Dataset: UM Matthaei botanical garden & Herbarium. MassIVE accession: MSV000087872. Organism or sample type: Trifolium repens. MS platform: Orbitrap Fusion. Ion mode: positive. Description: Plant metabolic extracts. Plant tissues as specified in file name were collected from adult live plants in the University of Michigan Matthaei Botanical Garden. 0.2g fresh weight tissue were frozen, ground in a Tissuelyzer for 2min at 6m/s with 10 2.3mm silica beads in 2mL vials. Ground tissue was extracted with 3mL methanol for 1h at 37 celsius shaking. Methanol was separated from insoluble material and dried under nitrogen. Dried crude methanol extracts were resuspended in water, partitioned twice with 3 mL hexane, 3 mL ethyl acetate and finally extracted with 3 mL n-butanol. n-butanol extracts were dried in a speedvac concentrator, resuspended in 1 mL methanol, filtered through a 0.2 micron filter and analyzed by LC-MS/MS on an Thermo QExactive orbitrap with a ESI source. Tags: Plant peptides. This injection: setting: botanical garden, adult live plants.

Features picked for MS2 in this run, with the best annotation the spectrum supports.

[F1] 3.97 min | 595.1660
82.9259|3
212.0974|2
271.0597|100 <C15H11O5+>
287.0547|62 <C15H11O6+>
297.7393|3
335.9302|7
433.1123|69 <C21H21O10+>
595.1655|7 <precursor>
Call: Ion formula C27H31O15+; adduct and structure open. Likely class: Flavonoids. (p = 1.00)

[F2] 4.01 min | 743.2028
71.0498|7 <C4H7O+>
73.0292|4
82.9234|3
85.0289|11 <C4H5O2+>
99.9481|5
187.2003|4
287.0553|8 <C15H11O6+>
303.0497|100 <C15H11O7+>
335.9104|13
531.0088|4
547.0051|4
551.1801|4
551.9989|4
Call: Ion formula C32H39O20+; adduct and structure open. (p = 1.00)

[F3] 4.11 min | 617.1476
185.0421|12 <C6H10NaO5+>
259.1563|1
308.0307|1
309.0365|8 <C15H10NaO6+>
403.1660|1
455.0968|2
471.0895|100 <C21H20NaO11+>
617.1469|44 <precursor>
Call: Kaempferol-3-O-glucoside-7-O-rhamnoside, CC1OC(Oc2cc(O)c3c(=O)c(OC4OC(CO)C(O)C(O)C4O)c(-c4ccc(O)cc4)oc3c2)C(O)C(O)C1O or a close isomer (C27H30O15, [M+Na]+). (p = 0.95).
Structure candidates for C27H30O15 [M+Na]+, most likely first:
  Kaempferol-3-O-glucoside-7-O-rhamnoside, CC1OC(Oc2cc(O)c3c(=O)c(OC4OC(CO)C(O)C(O)C4O)c(-c4ccc(O)cc4)oc3c2)C(O)C(O)C1O 0.31
  kaempferol 3-O-rhamnoside-7-O-glucoside, CC1OC(Oc2c(-c3ccc(O)cc3)oc3cc(OC4OC(CO)C(O)C(O)C4O)cc(O)c3c2=O)C(O)C(O)C1O 0.11
  CC1OC(Oc2cc(O)cc3oc(-c4ccc(O)cc4)c(OC4OC(CO)C(O)C(O)C4O)c(=O)c23)C(O)C(O)C1O 0.03
  other 0.55

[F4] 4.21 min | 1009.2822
71.0498|3
85.0290|8 <C4H5O2+>
97.0289|5 <C5H5O2+>
109.0286|2
111.0446|1
121.0285|59 <C7H5O2+>
127.0391|4
129.0547|4
139.0388|17 <C7H7O3+>
145.0497|2
147.0658|1
265.0704|21 <C13H13O6+>
283.0811|17 <C13H15O7+>
287.0547|100 <C15H11O6+>
303.0505|2
329.0659|2
569.1275|10 <C28H25O13+>
747.5464|1
878.0648|1
Call: Likely formula C45H52O26 ([M+H]+, ion C45H53O26+). (p = 0.92)

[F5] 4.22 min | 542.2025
72.1051|2
84.0813|16 <C5H10N+>
144.1017|7 <C7H14NO2+>
255.0649|100 <C15H11O4+>
270.1328|4 <C13H20NO5+>
287.0527|3
288.1436|26 <C13H22NO6+>
542.2017|99 <precursor>
Call: Ion formula C28H32NO10+; adduct and structure open. (p = 0.99)

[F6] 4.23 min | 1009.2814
85.0290|5 <C4H5O2+>
97.0291|7 <C5H5O2+>
119.1026|3
121.0286|53 <C7H5O2+>
127.0388|4 <C6H7O3+>
129.0549|3
139.0390|11 <C7H7O3+>
170.8036|3
205.0002|3
238.2457|3
265.0700|21 <C13H13O6+>
283.0809|19 <C13H15O7+>
287.0548|100 <C15H11O6+>
303.0506|14 <C15H11O7+>
484.0418|3
496.6917|3
544.2277|4
569.1278|13 <C28H25O13+>
611.7635|3
943.6989|3
965.3557|3
Call: Likely formula C45H52O26 ([M+H]+, ion C45H53O26+). Likely class: Flavonoids. (p = 0.91)

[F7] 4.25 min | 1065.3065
85.0289|5 <C4H5O2+>
107.8487|1
129.0552|2
145.0282|4 <C9H5O2+>
163.0390|22 <C9H7O3+>
166.8127|2
177.0546|100 <C10H9O3+>
195.0649|1
287.0547|80 <C15H11O6+>
307.0805|1
321.0961|6 <C16H17O7+>
325.0918|2
339.1071|6 <C16H19O8+>
350.0968|1
438.9410|1
449.7909|1
611.1392|1
625.1528|5 <C31H29O14+>
709.4916|1
746.2832|2
765.5242|1
792.5865|1
1049.6597|1
Call: Likely formula C48H56O27 ([M+H]+, ion C48H57O27+). (p = 0.93)

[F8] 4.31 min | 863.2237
67.0338|2
73.0291|3
74.0691|2
81.0335|2
85.0288|2
90.9008|1
97.0287|5 <C5H5O2+>
115.0388|2
121.0285|58 <C7H5O2+>
127.0392|3
139.0388|16 <C7H7O3+>
145.0490|3
167.1143|2
175.8767|2
200.8575|2
265.0704|18 <C13H13O6+>
266.1906|2
283.0814|14 <C13H15O7+>
287.0546|100 <C15H11O6+>
303.0502|5 <C15H11O7+>
569.1326|6
718.4617|2
747.7529|3
Call: Likely formula C39H42O22 ([M+H]+, ion C39H43O22+). (p = 0.99).
Structure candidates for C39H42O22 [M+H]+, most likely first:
  O=C(OCC1OC(Oc2cc(O)c3c(=O)c(OC4OC(CO)C(O)C(O)C4OC4OCC(O)C(O)C4O)c(-c4ccc(O)cc4)oc3c2)C(O)C(O)C1O)c1ccc(O)cc1 (in silico) 0.19
  O=C(OCC1OC(OCC2OC(Oc3cc4c(O)cc(=O)cc-4oc3-c3ccc(O)c(O)c3)C(OC3OCC(O)C(O)C3O)C(O)C2O)C(O)C(O)C1O)c1ccc(O)cc1 0.04
  O=C(OCC1OC(Oc2cc(O)c3c(=O)c(OC4OC(COC5OCC(O)C(O)C5O)C(O)C(O)C4O)c(-c4ccc(O)cc4)oc3c2)C(O)C(O)C1O)c1ccc(O)cc1 (in silico) 0.03
  other 0.74

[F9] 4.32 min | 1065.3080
85.0289|5 <C4H5O2+>
122.0182|2
145.0281|3
147.0442|3
163.0390|2
176.1072|2
177.0545|100 <C10H9O3+>
266.8436|2
287.0544|38 <C15H11O6+>
321.0968|10 <C16H17O7+>
329.0643|3
339.1074|8 <C16H19O8+>
625.1561|4
Call: Likely formula C48H56O27 ([M+H]+, ion C48H57O27+). (p = 0.95)

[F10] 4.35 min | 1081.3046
85.0289|3 <C4H5O2+>
129.0548|2 <C6H9O3+>
145.0285|5
177.0545|100 <C10H9O3+>
178.0579|1
195.0652|2 <C10H11O4+>
287.0547|1
303.0497|33 <C15H11O7+>
321.0964|8 <C16H17O7+>
339.1070|11 <C16H19O8+>
641.1485|3
Call: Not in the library, but it fragments like Camelliquercetiside A (CC1OC(OCC2OC(Oc3c(-c4ccc(O)c(O)c4)oc4cc(O)cc(O)c4c3=O)C(OC(=O)C=Cc3ccc(O)cc3)C(OC3OCC(O)C(O)C3O)C2O)C(O)C(OC2OC(CO)C(O)C(O)C2O)C1O) offset by +30.0106 = +CH2O. Likely C48H56O28, observed as [M+H]+. The formula is firmer than the structure.

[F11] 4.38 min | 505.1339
85.0289|2
223.2687|1
283.0599|100 <C16H11O5+>
297.0760|4
325.0703|98 <C18H13O6+>
343.0425|2
343.0814|22 <C18H15O7+>
349.0706|2
438.5139|1
467.2901|1
467.3692|1
Call: Likely formula C24H24O12 ([M+H]+, ion C24H25O12+). (p = 0.85).
Structure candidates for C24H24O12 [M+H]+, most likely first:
  O=C(O)CCc1cc(Oc2ccc3ccc(=O)oc3c2)c(OC2OC(CO)C(O)C(O)C2O)cc1O 0.13
  other 0.87

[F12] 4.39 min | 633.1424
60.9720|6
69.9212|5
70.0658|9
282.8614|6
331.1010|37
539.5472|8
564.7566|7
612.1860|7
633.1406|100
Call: No confident match or formula.
